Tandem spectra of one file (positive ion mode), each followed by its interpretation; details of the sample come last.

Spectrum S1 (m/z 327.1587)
- LARGE, >40%: 327.160 [precursor]
- MEDIUM, 10-40%: 147.045 [C9H7O2+]	239.071 [C15H11O3+]	241.048	259.096 [C15H15O4+]	271.098	285.114	297.112 [C18H17O4+]
- SMALL, <10%: 156.095	165.056	183.081 [C13H11O+]	185.053	187.040 [C11H7O3+]	197.097 [C14H13O+]	211.075 [C14H11O2+]	217.050 [C12H9O4+]	225.089	227.067	229.050 [C13H9O4+]	229.086 [C14H13O3+]	243.061	253.086 [C16H13O3+]	255.064	256.068	269.078	272.099	281.121	286.118
Result: C20H23O4+; most likely C20H22O4 as [M+H]+. No structure assigned. RT = 61 s.
Ranked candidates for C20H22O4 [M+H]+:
- C=CC(C)(C)c1c(OC)c2c(c3ccc(=O)oc13)OC(C)(C)C=C2, p=5%
- Dentatin, C=CC(C)(C)c1c2c(c(OC)c3ccc(=O)oc13)C=CC(C)(C)O2, p=5%
- not listed, p=90%

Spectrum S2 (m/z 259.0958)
- LARGE, >40%: 259.097 [precursor]
- MEDIUM, 10-40%: 229.050 [C13H9O4+]
- SMALL, <10%: 161.059 [C10H9O2+]	171.081	173.058	177.053	189.055 [C11H9O3+]	201.052	202.026	202.089	203.032	203.068	205.049 [C11H9O4+]	206.054	213.035	213.055 [C13H9O3+]	217.048	217.086 [C13H13O3+]	218.055	226.059	227.070 [C14H11O3+]	228.074	230.054	231.064 [C13H11O4+]	241.083	243.064	243.103	244.072 [C14H12O4+•]
Result: C15H15O4+; most likely C15H14O4 as [M+H]+. No structure assigned. Likely class: Coumarins and derivatives. RT = 62 s.
Ranked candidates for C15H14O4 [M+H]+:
- Xanthoxyletin, COc1c2c(cc3oc(=O)ccc13)OC(C)(C)C=C2, p=24%
- 5-Methoxyseselin, COc1cc2c(c3oc(=O)ccc13)C=CC(C)(C)O2, p=7%
- not listed, p=69%

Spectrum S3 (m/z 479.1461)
- LARGE, >40%: 251.068 [C14H12NaO3+]
- MEDIUM, 10-40%: 252.070	269.080 [C16H13O4+]
- SMALL, <10%: 105.033 [C7H5O+]	177.053	205.099	229.085	242.097	253.074	297.057
Result: Composition C28H24NaO6+; not identified further. RT = 64 s

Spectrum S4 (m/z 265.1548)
- LARGE, >40%: 177.054 [C10H9O3+ feruloyl acylium]	265.155 [precursor]
- MEDIUM, 10-40%: 145.028 [C9H5O2+]	178.058
- SMALL, <10%: 89.107 [C4H13N2+ from *NCCCCN]	117.034 [C8H5O+]	149.059 [C9H9O2+ from *C=Cc1ccc(O)c(OC)c1]	248.129 [C14H18NO3+]
Result: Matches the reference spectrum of Feruloylputrescine. Formula C14H20N2O3, ion [M+H]+, structure C(=O)(C=Cc1ccc(O)c(OC)c1)NCCCCN. RT = 65 s

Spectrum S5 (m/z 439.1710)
- LARGE, >40%: 160.076 [C10H10NO+]	439.173 [precursor]
- MEDIUM, 10-40%: 148.076 [C9H10NO+]	161.080	191.121
- SMALL, <10%: 85.030	105.031	116.070	117.058	127.039 [C6H7O3+]	145.050	146.060	147.037	149.077	159.028	177.056	184.077	188.070 [C11H10NO2+]	190.087 [C11H12NO2+]	202.084	211.074	212.071	268.103	353.170	364.136	387.095	395.181 [C19H27N2O7+]	408.130
Result: C20H27N2O9+; most likely C20H26N2O9 as [M+H]+. No structure assigned. RT = 75 s.
Ranked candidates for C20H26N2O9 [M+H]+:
- CNCCc1c[nH]c2ccc(OC3OC(COC(=O)CC(=O)O)C(O)C(O)C3O)cc12 (in silico), p=18%
- not listed, p=82%

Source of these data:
Organism or sample type: Citrus sinensis
Mass spectrometer: maXis 4G
Preparation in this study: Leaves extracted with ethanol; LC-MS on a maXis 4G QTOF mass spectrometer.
Extract: ethanol
Method: maXis 4G LC-MS
Material: leaf
Title: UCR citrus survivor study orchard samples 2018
